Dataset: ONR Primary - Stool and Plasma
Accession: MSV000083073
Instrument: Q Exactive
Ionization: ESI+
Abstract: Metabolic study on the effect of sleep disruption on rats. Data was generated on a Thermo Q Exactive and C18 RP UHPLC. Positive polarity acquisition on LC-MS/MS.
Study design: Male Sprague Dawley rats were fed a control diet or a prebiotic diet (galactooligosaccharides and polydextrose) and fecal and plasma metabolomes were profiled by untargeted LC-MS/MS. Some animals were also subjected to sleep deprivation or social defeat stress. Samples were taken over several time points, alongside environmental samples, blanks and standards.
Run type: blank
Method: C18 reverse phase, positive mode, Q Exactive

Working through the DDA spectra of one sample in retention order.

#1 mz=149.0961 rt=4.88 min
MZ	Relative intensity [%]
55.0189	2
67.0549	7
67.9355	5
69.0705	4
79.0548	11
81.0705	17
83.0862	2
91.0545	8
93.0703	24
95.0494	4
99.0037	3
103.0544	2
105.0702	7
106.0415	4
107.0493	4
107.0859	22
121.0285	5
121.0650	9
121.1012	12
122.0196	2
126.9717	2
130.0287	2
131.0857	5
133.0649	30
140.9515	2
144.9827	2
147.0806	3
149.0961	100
The ion is C10H13O+.
Peak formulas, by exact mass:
  55.0189: C3H3O+ loss of C7H10
  67.0549: C5H7+ loss of C5H6O
  69.0705: C5H9+ loss of C5H4O
  79.0548: C6H7+ loss of C4H6O
  81.0705: C6H9+ loss of C4H4O
  83.0862: C6H11+ loss of C4H2O
  91.0545: C7H7+ loss of C3H6O
  93.0703: C7H9+ loss of C3H4O
  95.0494: C6H7O+ loss of C4H6
  103.0544: C8H7+ loss of C2H6O
  105.0702: C8H9+ loss of C2H4O
  106.0415: C7H6O+•
  107.0493: C7H7O+ loss of C3H6
  107.0859: C8H11+ loss of C2H2O
  121.0650: C8H9O+ loss of C2H4
  121.1012: C9H13+ loss of CO
  131.0857: C10H11+ loss of H2O
  133.0649: C9H9O+ loss of CH4
  149.0961: C10H13O+ precursor

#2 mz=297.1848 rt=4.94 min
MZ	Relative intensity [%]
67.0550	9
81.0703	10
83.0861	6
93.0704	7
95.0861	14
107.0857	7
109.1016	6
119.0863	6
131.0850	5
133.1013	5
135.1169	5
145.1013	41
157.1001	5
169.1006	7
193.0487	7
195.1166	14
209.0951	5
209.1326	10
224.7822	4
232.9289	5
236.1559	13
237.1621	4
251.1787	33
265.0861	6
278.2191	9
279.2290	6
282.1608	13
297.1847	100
The ion is C20H25O2+.
Peak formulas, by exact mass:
  67.0550: C5H7+
  81.0703: C6H9+
  83.0861: C6H11+
  93.0704: C7H9+
  95.0861: C7H11+
  107.0857: C8H11+ loss of C12H14O2
  109.1016: C8H13+ loss of C12H12O2
  119.0863: C9H11+ loss of C11H14O2
  131.0850: C10H11+ loss of C10H14O2
  133.1013: C10H13+ loss of C10H12O2
  135.1169: C10H15+ loss of C10H10O2
  145.1013: C11H13+ loss of C9H12O2
  169.1006: C13H13+ loss of C7H12O2
  195.1166: C15H15+ loss of C5H10O2
  209.1326: C16H17+ loss of C4H8O2
  236.1559: C18H20+•
  297.1847: C20H25O2+ precursor

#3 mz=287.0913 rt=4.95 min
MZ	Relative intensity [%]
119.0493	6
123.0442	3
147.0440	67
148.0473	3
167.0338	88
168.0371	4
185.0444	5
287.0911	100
[M+H]+ of Sakuranetin (C16H14O5); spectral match. c1(O)ccc(C2CC(=O)c3c(O)cc(OC)cc3O2)cc1. (Phenylpropanoids and polyketides > Flavonoids).
Peak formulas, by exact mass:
  119.0493: C8H7O+ loss of C8H8O4
  123.0442: C7H7O2+ loss of C9H8O3
  147.0440: C9H7O2+ loss of C7H8O3
  167.0338: C8H7O4+ loss of C8H8O
  287.0911: C16H15O5+ precursor

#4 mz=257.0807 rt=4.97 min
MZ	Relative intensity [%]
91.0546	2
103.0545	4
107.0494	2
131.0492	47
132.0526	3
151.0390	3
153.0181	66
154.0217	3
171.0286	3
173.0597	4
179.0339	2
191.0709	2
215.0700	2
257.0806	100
Neutral formula C15H12O4 ([M+H]+); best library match Pinocembrin, SMILES O=C1CC(c2ccccc2)Oc2cc(O)cc(O)c21. (Phenylpropanoids and polyketides > Flavonoids).
Peak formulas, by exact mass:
  103.0545: C8H7+ loss of C7H6O4
  107.0494: C7H7O+ loss of C8H6O3
  131.0492: C9H7O+ loss of C6H6O3
  151.0390: C8H7O3+ loss of C7H6O
  153.0181: C7H5O4+ loss of C8H8
  173.0597: C11H9O2+ loss of C4H4O2
  179.0339: C9H7O4+ (piece *C1CC(=O)c2c(O)cc(O)cc2O1)
  191.0709: C11H11O3+ loss of C4H2O
  215.0700: C13H11O3+ loss of C2H2O
  257.0806: C15H13O4+ precursor

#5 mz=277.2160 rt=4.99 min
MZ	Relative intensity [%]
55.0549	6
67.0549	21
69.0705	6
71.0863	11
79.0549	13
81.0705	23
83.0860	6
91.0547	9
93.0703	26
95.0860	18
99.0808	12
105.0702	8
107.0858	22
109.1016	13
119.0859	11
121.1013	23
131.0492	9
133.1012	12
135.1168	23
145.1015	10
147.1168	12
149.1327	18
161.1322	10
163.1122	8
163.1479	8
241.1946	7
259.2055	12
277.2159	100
The ion is C18H29O2+.
Peak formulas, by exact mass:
  55.0549: C4H7+
  67.0549: C5H7+
  69.0705: C5H9+
  71.0863: C5H11+
  79.0549: C6H7+ loss of C12H22O2
  81.0705: C6H9+ loss of C12H20O2
  83.0860: C6H11+ loss of C12H18O2
  91.0547: C7H7+ loss of C11H22O2
  93.0703: C7H9+ loss of C11H20O2
  95.0860: C7H11+ loss of C11H18O2
  99.0808: C6H11O+ loss of C12H18O
  105.0702: C8H9+ loss of C10H20O2
  107.0858: C8H11+ loss of C10H18O2
  109.1016: C8H13+ loss of C10H16O2
  119.0859: C9H11+ loss of C9H18O2
  121.1013: C9H13+ loss of C9H16O2
  131.0492: C9H7O+ loss of C9H22O
  133.1012: C10H13+ loss of C8H16O2
  135.1168: C10H15+ loss of C8H14O2
  145.1015: C11H13+ loss of C7H16O2
  147.1168: C11H15+ loss of C7H14O2
  149.1327: C11H17+ loss of C7H12O2
  161.1322: C12H17+ loss of C6H12O2
  163.1122: C11H15O+ loss of C7H14O
  163.1479: C12H19+ loss of C6H10O2
  241.1946: C18H25+ loss of 2 H2O
  259.2055: C18H27O+ loss of H2O
  277.2159: C18H29O2+ precursor

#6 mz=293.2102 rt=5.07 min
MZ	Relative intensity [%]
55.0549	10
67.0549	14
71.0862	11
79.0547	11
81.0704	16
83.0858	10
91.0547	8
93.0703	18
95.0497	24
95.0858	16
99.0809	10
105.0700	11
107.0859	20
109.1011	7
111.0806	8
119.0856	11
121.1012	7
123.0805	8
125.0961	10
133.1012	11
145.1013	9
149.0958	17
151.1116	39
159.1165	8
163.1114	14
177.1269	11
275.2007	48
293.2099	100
The ion is C18H29O3+. Class: Fatty Acyls.
Peak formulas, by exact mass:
  55.0549: C4H7+
  67.0549: C5H7+
  71.0862: C5H11+
  79.0547: C6H7+
  81.0704: C6H9+
  83.0858: C6H11+
  91.0547: C7H7+
  93.0703: C7H9+
  95.0497: C6H7O+ loss of C12H22O2
  95.0858: C7H11+ loss of C11H18O3
  99.0809: C6H11O+ loss of C12H18O2
  105.0700: C8H9+ loss of C10H20O3
  107.0859: C8H11+ loss of C10H18O3
  109.1011: C8H13+ loss of C10H16O3
  111.0806: C7H11O+ loss of C11H18O2
  119.0856: C9H11+ loss of C9H18O3
  121.1012: C9H13+ loss of C9H16O3
  123.0805: C8H11O+ loss of C10H18O2
  125.0961: C8H13O+ loss of C10H16O2
  133.1012: C10H13+ loss of C8H16O3
  145.1013: C11H13+ loss of C7H16O3
  149.0958: C10H13O+ loss of C8H16O2
  151.1116: C10H15O+ loss of C8H14O2
  159.1165: C12H15+ loss of C6H14O3
  163.1114: C11H15O+ loss of C7H14O2
  177.1269: C12H17O+ loss of C6H12O2
  275.2007: C18H27O2+ loss of H2O
  293.2099: C18H29O3+ precursor

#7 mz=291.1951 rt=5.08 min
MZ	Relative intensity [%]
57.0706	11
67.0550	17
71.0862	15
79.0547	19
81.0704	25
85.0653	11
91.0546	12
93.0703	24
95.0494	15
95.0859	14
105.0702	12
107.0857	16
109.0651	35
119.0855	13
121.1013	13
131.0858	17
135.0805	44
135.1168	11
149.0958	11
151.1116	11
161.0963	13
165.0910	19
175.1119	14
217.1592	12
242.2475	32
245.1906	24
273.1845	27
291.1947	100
The ion is C18H27O3+.
Peak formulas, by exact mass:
  57.0706: C4H9+
  67.0550: C5H7+
  71.0862: C5H11+
  79.0547: C6H7+
  81.0704: C6H9+
  85.0653: C5H9O+
  91.0546: C7H7+
  93.0703: C7H9+ loss of C11H18O3
  95.0494: C6H7O+ loss of C12H20O2
  95.0859: C7H11+ loss of C11H16O3
  105.0702: C8H9+ loss of C10H18O3
  107.0857: C8H11+ loss of C10H16O3
  109.0651: C7H9O+ loss of C11H18O2
  119.0855: C9H11+ loss of C9H16O3
  121.1013: C9H13+ loss of C9H14O3
  131.0858: C10H11+ loss of C8H16O3
  135.0805: C9H11O+ loss of C9H16O2
  135.1168: C10H15+ loss of C8H12O3
  149.0958: C10H13O+ loss of C8H14O2
  151.1116: C10H15O+ loss of C8H12O2
  161.0963: C11H13O+ loss of C7H14O2
  165.0910: C10H13O2+ loss of C8H14O
  175.1119: C12H15O+ loss of C6H12O2
  217.1592: C15H21O+ loss of C3H6O2
  245.1906: C17H25O+ loss of CH2O2
  273.1845: C18H25O2+ loss of H2O
  291.1947: C18H27O3+ precursor

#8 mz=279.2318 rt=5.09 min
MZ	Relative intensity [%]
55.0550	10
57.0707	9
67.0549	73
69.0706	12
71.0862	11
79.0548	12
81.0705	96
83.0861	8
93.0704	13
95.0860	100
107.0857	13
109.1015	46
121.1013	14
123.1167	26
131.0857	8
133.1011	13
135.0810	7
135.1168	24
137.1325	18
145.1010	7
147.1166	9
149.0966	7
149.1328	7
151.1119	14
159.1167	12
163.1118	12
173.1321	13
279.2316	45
The ion is C18H31O2+. Class: Fatty Acyls.
Peak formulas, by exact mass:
  55.0550: C4H7+
  57.0707: C4H9+
  67.0549: C5H7+
  69.0706: C5H9+
  71.0862: C5H11+
  79.0548: C6H7+
  81.0705: C6H9+ loss of C12H22O2
  83.0861: C6H11+ loss of C12H20O2
  93.0704: C7H9+ loss of C11H22O2
  95.0860: C7H11+ loss of C11H20O2
  107.0857: C8H11+ loss of C10H20O2
  109.1015: C8H13+ loss of C10H18O2
  121.1013: C9H13+ loss of C9H18O2
  123.1167: C9H15+ loss of C9H16O2
  131.0857: C10H11+ loss of C8H20O2
  133.1011: C10H13+ loss of C8H18O2
  135.0810: C9H11O+ loss of C9H20O
  135.1168: C10H15+ loss of C8H16O2
  137.1325: C10H17+ loss of C8H14O2
  145.1010: C11H13+ loss of C7H18O2
  147.1166: C11H15+ loss of C7H16O2
  149.0966: C10H13O+ loss of C8H18O
  149.1328: C11H17+ loss of C7H14O2
  151.1119: C10H15O+ loss of C8H16O
  163.1118: C11H15O+ loss of C7H16O
  279.2316: C18H31O2+ precursor

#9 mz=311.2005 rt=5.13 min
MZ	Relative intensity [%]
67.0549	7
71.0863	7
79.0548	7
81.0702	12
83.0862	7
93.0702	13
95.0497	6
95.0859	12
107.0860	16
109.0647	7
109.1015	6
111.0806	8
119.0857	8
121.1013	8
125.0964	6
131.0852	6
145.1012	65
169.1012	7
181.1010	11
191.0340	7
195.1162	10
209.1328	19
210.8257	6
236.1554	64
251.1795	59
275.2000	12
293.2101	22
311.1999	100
The ion is C21H27O2+.
Peak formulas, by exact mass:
  67.0549: C5H7+
  71.0863: C5H11+
  79.0548: C6H7+
  81.0702: C6H9+
  83.0862: C6H11+
  93.0702: C7H9+
  95.0497: C6H7O+
  95.0859: C7H11+
  107.0860: C8H11+
  109.0647: C7H9O+
  109.1015: C8H13+
  111.0806: C7H11O+
  119.0857: C9H11+ loss of C12H16O2
  121.1013: C9H13+ loss of C12H14O2
  125.0964: C8H13O+ loss of C13H14O
  131.0852: C10H11+ loss of C11H16O2
  145.1012: C11H13+ loss of C10H14O2
  169.1012: C13H13+ loss of C8H14O2
  181.1010: C14H13+ loss of C7H14O2
  195.1162: C15H15+ loss of C6H12O2
  209.1328: C16H17+ loss of C5H10O2
  236.1554: C18H20+•
  251.1795: C19H23+ loss of C2H4O2
  311.1999: C21H27O2+ precursor
Structure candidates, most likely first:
  Methyl 7,15-dihydroxydehydroabietate, COC(=O)C1(C)CCCC2(C)c3ccc(C(C)(C)O)cc3C(O)CC12 as [M+H-2H2O]+ (0.19)
  COC(=O)C1(C)CCCC2(C)C1=CC(O)c1cc(C(C)C)ccc12 as [M+H-H2O]+ (0.17)
  other (0.64)

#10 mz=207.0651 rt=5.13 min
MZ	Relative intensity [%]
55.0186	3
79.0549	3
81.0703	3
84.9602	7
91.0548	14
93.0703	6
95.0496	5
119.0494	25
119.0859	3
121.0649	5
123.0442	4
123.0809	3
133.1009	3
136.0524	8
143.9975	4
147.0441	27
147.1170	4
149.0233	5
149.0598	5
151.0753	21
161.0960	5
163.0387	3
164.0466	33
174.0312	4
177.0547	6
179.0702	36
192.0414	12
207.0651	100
The ion is C11H11O4+.
Peak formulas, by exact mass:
  55.0186: C3H3O+ loss of C8H8O3
  79.0549: C6H7+ loss of C5H4O4
  91.0548: C7H7+ loss of C4H4O4
  93.0703: C7H9+ loss of C4H2O4
  95.0496: C6H7O+ loss of C5H4O3
  119.0494: C8H7O+ loss of C3H4O3
  119.0859: C9H11+ loss of C2O4
  121.0649: C8H9O+ loss of C3H2O3
  123.0442: C7H7O2+ loss of C4H4O2
  123.0809: C8H11O+ loss of C3O3
  136.0524: C8H8O2+•
  147.0441: C9H7O2+ loss of C2H4O2
  149.0233: C8H5O3+ loss of C3H6O
  149.0598: C9H9O2+ loss of C2H2O2
  151.0753: C9H11O2+ loss of C2O2
  163.0387: C9H7O3+ loss of C2H4O
  164.0466: C9H8O3+•
  174.0312: C10H6O3+•
  177.0547: C10H9O3+ loss of CH2O
  179.0702: C10H11O3+ loss of CO
  192.0414: C10H8O4+•
  207.0651: C11H11O4+ precursor

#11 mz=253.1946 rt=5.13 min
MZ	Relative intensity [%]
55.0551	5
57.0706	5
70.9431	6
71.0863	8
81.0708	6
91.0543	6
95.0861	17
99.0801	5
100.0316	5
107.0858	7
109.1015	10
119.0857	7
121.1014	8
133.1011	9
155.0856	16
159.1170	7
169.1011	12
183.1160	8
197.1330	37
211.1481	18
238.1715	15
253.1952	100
The ion is C19H25+.
Peak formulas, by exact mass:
  55.0551: C4H7+ loss of C15H18
  57.0706: C4H9+ loss of C15H16
  71.0863: C5H11+ loss of C14H14
  81.0708: C6H9+ loss of C13H16
  91.0543: C7H7+ loss of C12H18
  95.0861: C7H11+ loss of C12H14
  107.0858: C8H11+ loss of C11H14
  109.1015: C8H13+ loss of C11H12
  119.0857: C9H11+ loss of C10H14
  121.1014: C9H13+ loss of C10H12
  133.1011: C10H13+ loss of C9H12
  155.0856: C12H11+ loss of C7H14
  159.1170: C12H15+ loss of C7H10
  169.1011: C13H13+ loss of C6H12
  197.1330: C15H17+ loss of C4H8
  211.1481: C16H19+ loss of C3H6
  238.1715: C18H22+•
  253.1952: C19H25+ precursor

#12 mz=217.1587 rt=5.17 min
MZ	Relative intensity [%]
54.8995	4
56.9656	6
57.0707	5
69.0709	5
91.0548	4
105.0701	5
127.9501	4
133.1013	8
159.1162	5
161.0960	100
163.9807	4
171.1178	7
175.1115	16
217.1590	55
The ion is C15H21O+.
Peak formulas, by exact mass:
  57.0707: C4H9+ loss of C11H12O
  69.0709: C5H9+ loss of C10H12O
  91.0548: C7H7+ loss of C8H14O
  105.0701: C8H9+ loss of C7H12O
  133.1013: C10H13+ loss of C5H8O
  159.1162: C12H15+ loss of C3H6O
  161.0960: C11H13O+ loss of C4H8
  171.1178: C13H15+ loss of C2H6O
  175.1115: C12H15O+ loss of C3H6
  217.1590: C15H21O+ precursor

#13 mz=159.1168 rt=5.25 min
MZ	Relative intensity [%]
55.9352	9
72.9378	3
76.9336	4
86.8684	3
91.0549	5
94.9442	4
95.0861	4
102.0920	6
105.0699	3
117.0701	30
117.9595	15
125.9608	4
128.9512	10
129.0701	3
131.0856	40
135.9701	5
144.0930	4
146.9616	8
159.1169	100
The ion is C12H15+.
Peak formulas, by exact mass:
  91.0549: C7H7+ loss of C5H8
  95.0861: C7H11+ loss of C5H4
  105.0699: C8H9+ loss of C4H6
  117.0701: C9H9+ loss of C3H6
  129.0701: C10H9+ loss of C2H6
  131.0856: C10H11+ loss of C2H4
  144.0930: C11H12+•
  159.1169: C12H15+ precursor

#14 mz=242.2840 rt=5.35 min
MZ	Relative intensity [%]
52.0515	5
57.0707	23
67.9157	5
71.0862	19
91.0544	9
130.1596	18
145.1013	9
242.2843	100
The ion is C16H36N+. Class: Organonitrogen compounds.
Peak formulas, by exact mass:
  57.0707: C4H9+ loss of C12H27N
  71.0862: C5H11+ loss of C11H25N
  130.1596: C8H20N+ loss of C8H16
  242.2843: C16H36N+ precursor

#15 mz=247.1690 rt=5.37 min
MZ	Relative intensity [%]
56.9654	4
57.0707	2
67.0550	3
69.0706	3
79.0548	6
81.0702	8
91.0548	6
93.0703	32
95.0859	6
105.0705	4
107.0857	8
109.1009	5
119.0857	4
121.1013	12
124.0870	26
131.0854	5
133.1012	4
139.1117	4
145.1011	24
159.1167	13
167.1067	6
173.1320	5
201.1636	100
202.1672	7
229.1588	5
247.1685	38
The ion is C16H23O2+.
Peak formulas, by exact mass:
  79.0548: C6H7+ loss of C10H16O2
  81.0702: C6H9+ loss of C10H14O2
  91.0548: C7H7+ loss of C9H16O2
  93.0703: C7H9+ loss of C9H14O2
  95.0859: C7H11+ loss of C9H12O2
  107.0857: C8H11+ loss of C8H12O2
  109.1009: C8H13+ loss of C8H10O2
  121.1013: C9H13+ loss of C7H10O2
  131.0854: C10H11+ loss of C6H12O2
  133.1012: C10H13+ loss of C6H10O2
  139.1117: C9H15O+ loss of C7H8O
  145.1011: C11H13+ loss of C5H10O2
  159.1167: C12H15+ loss of C4H8O2
  167.1067: C10H15O2+ loss of C6H8
  173.1320: C13H17+ loss of C3H6O2
  201.1636: C15H21+ loss of CH2O2
  229.1588: C16H21O+ loss of H2O
  247.1685: C16H23O2+ precursor
Structure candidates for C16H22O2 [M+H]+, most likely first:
  C=C1CCCC2(C)CC3OC(=O)C4(CC4)C3CC12 (0.09)
  CC1=C2C3OC(=O)C(C)(C)C3CCC2(C)C=CC1 (0.03)
  other (0.88)

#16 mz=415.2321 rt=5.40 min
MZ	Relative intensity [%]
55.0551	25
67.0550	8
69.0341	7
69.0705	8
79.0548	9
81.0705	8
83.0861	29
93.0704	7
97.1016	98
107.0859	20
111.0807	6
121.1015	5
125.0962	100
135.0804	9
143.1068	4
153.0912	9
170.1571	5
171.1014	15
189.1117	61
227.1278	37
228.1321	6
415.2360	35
The ion is C21H35O8+.
Peak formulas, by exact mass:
  55.0551: C4H7+
  67.0550: C5H7+
  69.0341: C4H5O+
  69.0705: C5H9+
  79.0548: C6H7+
  81.0705: C6H9+
  83.0861: C6H11+
  93.0704: C7H9+
  97.1016: C7H13+
  107.0859: C8H11+
  111.0807: C7H11O+
  121.1015: C9H13+
  125.0962: C8H13O+
  135.0804: C9H11O+
  143.1068: C8H15O2+
  153.0912: C9H13O2+
  171.1014: C9H15O3+
  189.1117: C9H17O4+
  227.1278: C12H19O4+ loss of C9H16O4
  415.2360: C21H35O8+ precursor

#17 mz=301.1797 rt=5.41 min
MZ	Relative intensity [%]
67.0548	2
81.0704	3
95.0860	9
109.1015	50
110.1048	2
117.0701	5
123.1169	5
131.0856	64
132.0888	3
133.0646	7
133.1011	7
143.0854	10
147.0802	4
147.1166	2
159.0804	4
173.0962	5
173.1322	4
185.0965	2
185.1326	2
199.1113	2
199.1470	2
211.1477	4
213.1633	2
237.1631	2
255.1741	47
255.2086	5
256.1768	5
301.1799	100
The ion is C19H25O3+. Class: Prenol lipids.
Peak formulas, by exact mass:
  81.0704: C6H9+
  95.0860: C7H11+
  109.1015: C8H13+ loss of C11H12O3
  117.0701: C9H9+ loss of C10H16O3
  123.1169: C9H15+ loss of C10H10O3
  131.0856: C10H11+ loss of C9H14O3
  133.0646: C9H9O+ loss of C10H16O2
  133.1011: C10H13+ loss of C9H12O3
  143.0854: C11H11+ loss of C8H14O3
  147.0802: C10H11O+ loss of C9H14O2
  159.0804: C11H11O+ loss of C8H14O2
  173.0962: C12H13O+ loss of C7H12O2
  173.1322: C13H17+ loss of C6H8O3
  211.1477: C16H19+ loss of C3H6O3
  255.1741: C18H23O+ loss of CH2O2
  301.1799: C19H25O3+ precursor

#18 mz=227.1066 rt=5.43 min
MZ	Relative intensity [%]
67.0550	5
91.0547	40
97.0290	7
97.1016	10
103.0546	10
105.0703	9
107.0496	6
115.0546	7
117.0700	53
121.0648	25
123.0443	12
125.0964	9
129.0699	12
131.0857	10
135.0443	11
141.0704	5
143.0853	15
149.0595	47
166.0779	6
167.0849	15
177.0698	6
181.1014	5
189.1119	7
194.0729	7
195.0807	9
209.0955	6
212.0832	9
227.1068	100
The ion is C15H15O2+.
Peak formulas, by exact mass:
  67.0550: C5H7+ loss of C10H8O2
  91.0547: C7H7+ loss of C8H8O2
  97.0290: C5H5O2+ loss of C10H10
  103.0546: C8H7+ loss of C7H8O2
  105.0703: C8H9+ loss of C7H6O2
  107.0496: C7H7O+ loss of C8H8O
  115.0546: C9H7+ loss of C6H8O2
  117.0700: C9H9+ loss of C6H6O2
  121.0648: C8H9O+ loss of C7H6O
  123.0443: C7H7O2+ loss of C8H8
  129.0699: C10H9+ loss of C5H6O2
  131.0857: C10H11+ loss of C5H4O2
  135.0443: C8H7O2+ loss of C7H8
  141.0704: C11H9+ loss of C4H6O2
  143.0853: C11H11+ loss of C4H4O2
  149.0595: C9H9O2+ loss of C6H6
  166.0779: C13H10+•
  167.0849: C13H11+ loss of C2H4O2
  177.0698: C14H9+ loss of CH6O2
  181.1014: C14H13+ loss of CH2O2
  194.0729: C14H10O+•
  195.0807: C14H11O+ loss of CH4O
  209.0955: C15H13O+ loss of H2O
  212.0832: C14H12O2+•
  227.1068: C15H15O2+ precursor

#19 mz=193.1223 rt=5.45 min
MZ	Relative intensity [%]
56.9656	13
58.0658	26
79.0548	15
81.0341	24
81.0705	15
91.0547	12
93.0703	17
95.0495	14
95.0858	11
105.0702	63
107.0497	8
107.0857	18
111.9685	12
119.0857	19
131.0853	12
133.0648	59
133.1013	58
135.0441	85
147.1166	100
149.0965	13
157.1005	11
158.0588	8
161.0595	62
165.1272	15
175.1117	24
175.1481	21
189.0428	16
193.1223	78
The ion is C12H17O2+.
Peak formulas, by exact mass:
  79.0548: C6H7+ loss of C6H10O2
  81.0341: C5H5O+ loss of C7H12O
  81.0705: C6H9+ loss of C6H8O2
  91.0547: C7H7+ loss of C5H10O2
  93.0703: C7H9+ loss of C5H8O2
  95.0495: C6H7O+ loss of C6H10O
  95.0858: C7H11+ loss of C5H6O2
  105.0702: C8H9+ loss of C4H8O2
  107.0497: C7H7O+ loss of C5H10O
  107.0857: C8H11+ loss of C4H6O2
  119.0857: C9H11+ loss of C3H6O2
  131.0853: C10H11+ loss of C2H6O2
  133.0648: C9H9O+ loss of C3H8O
  133.1013: C10H13+ loss of C2H4O2
  135.0441: C8H7O2+ loss of C4H10
  147.1166: C11H15+ loss of CH2O2
  149.0965: C10H13O+ loss of C2H4O
  157.1005: C12H13+ loss of 2 H2O
  165.1272: C11H17O+ loss of CO
  175.1117: C12H15O+ loss of H2O
  193.1223: C12H17O2+ precursor

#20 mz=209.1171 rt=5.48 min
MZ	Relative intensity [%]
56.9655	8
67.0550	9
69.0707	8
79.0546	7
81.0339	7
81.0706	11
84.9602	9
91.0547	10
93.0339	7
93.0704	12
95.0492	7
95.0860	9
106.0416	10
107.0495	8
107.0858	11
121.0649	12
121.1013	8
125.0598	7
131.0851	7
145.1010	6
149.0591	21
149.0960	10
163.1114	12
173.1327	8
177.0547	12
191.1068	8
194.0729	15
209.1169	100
The ion is C12H17O3+.
Peak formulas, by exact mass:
  67.0550: C5H7+ loss of C7H10O3
  69.0707: C5H9+ loss of C7H8O3
  79.0546: C6H7+ loss of C6H10O3
  81.0339: C5H5O+ loss of C7H12O2
  81.0706: C6H9+ loss of C6H8O3
  91.0547: C7H7+ loss of C5H10O3
  93.0339: C6H5O+ loss of C6H12O2
  93.0704: C7H9+ loss of C5H8O3
  95.0492: C6H7O+ loss of C6H10O2
  95.0860: C7H11+ loss of C5H6O3
  106.0416: C7H6O+•
  107.0495: C7H7O+ loss of C5H10O2
  107.0858: C8H11+ loss of C4H6O3
  121.0649: C8H9O+ loss of C4H8O2
  121.1013: C9H13+ loss of C3H4O3
  125.0598: C7H9O2+ loss of C5H8O
  131.0851: C10H11+ loss of C2H6O3
  145.1010: C11H13+ loss of CH2O2 + H2O
  149.0591: C9H9O2+ loss of C3H8O
  149.0960: C10H13O+ loss of C2H4O2
  163.1114: C11H15O+ loss of CH2O2
  191.1068: C12H15O2+ loss of H2O
  209.1169: C12H17O3+ precursor

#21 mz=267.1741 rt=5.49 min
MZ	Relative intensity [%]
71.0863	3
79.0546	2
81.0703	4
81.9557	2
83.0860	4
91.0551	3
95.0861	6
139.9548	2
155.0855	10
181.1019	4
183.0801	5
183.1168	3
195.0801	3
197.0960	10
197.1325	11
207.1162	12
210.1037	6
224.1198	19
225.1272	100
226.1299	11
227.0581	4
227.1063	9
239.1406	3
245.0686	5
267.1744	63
The ion is C19H23O+.
Peak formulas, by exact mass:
  81.0703: C6H9+ loss of C13H14O
  95.0861: C7H11+ loss of C12H12O
  155.0855: C12H11+ loss of C7H12O
  181.1019: C14H13+ loss of C5H10O
  183.0801: C13H11O+ loss of C6H12
  197.0960: C14H13O+ loss of C5H10
  197.1325: C15H17+ loss of C4H6O
  207.1162: C16H15+ loss of C3H8O
  224.1198: C16H16O+•
  225.1272: C16H17O+ loss of C3H6
  267.1744: C19H23O+ precursor

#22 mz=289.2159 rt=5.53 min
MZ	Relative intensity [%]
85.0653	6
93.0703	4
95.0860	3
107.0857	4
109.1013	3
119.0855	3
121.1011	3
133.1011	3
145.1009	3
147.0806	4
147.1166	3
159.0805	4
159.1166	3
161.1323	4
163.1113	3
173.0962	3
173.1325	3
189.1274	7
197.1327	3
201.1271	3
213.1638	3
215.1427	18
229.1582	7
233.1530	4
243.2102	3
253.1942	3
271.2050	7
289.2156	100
The ion is C19H29O2+.
Peak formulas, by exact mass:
  85.0653: C5H9O+
  93.0703: C7H9+ loss of C12H20O2
  95.0860: C7H11+ loss of C12H18O2
  107.0857: C8H11+ loss of C11H18O2
  109.1013: C8H13+ loss of C11H16O2
  119.0855: C9H11+ loss of C10H18O2
  121.1011: C9H13+ loss of C10H16O2
  133.1011: C10H13+ loss of C9H16O2
  145.1009: C11H13+ loss of C8H16O2
  147.0806: C10H11O+ loss of C9H18O
  147.1166: C11H15+ loss of C8H14O2
  159.0805: C11H11O+ loss of C8H18O
  159.1166: C12H15+ loss of C7H14O2
  161.1323: C12H17+ loss of C7H12O2
  163.1113: C11H15O+ loss of C8H14O
  173.0962: C12H13O+ loss of C7H16O
  173.1325: C13H17+ loss of C6H12O2
  189.1274: C13H17O+ loss of C6H12O
  201.1271: C14H17O+ loss of C5H12O
  213.1638: C16H21+ loss of C3H8O2
  215.1427: C15H19O+ loss of C4H10O
  229.1582: C16H21O+ loss of C3H8O
  233.1530: C15H21O2+ loss of C4H8
  243.2102: C18H27+ loss of CH2O2
  289.2156: C19H29O2+ precursor
